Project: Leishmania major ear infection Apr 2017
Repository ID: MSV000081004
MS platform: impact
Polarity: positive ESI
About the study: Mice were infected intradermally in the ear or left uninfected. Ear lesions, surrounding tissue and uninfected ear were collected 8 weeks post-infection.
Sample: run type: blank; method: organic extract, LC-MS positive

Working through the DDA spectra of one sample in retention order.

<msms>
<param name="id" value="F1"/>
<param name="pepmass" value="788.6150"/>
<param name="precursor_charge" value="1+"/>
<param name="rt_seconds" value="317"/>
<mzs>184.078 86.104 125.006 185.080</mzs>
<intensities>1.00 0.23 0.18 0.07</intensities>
<label>"C12H10NO+" "" "" ""</label>
</msms>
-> C44H87NO8P+; most likely C44H86NO8P as [M+H]+. No structure assigned. Estimated probability 0.95.

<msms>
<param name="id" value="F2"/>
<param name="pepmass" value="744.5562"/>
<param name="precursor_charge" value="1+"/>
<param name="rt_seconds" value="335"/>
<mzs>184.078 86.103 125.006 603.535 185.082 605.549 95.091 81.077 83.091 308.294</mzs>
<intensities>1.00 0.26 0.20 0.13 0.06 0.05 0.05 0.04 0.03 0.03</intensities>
<label>"C12H10NO+" "" "" "C39H71O4+ loss of C2H8NO4P" "" "" "" "" "" ""</label>
</msms>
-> Ion formula C41H79NO8P+; adduct and structure open. Estimated probability 0.96.

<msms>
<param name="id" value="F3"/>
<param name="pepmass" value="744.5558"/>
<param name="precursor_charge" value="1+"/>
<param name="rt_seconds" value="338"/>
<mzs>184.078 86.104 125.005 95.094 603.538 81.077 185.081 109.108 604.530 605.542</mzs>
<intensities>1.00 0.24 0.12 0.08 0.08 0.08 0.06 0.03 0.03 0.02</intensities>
<label>"C12H10NO+" "" "" "" "C39H71O4+ loss of C2H8NO4P" "" "" "" "" ""</label>
</msms>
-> Ion formula C41H79NO8P+; adduct and structure open. Estimated probability 0.99.

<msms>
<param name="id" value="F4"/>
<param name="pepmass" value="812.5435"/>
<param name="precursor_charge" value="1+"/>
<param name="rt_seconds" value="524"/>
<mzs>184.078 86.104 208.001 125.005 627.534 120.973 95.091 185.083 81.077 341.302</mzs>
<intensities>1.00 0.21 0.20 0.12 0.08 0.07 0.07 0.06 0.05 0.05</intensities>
<label>"C12H10NO+" "" "C5H7NO6P+" "" "" "" "" "" "" ""</label>
</msms>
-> C44H79NO10P+; most likely C44H78NO10P as [M+H]+. No structure assigned. Estimated probability 0.98.
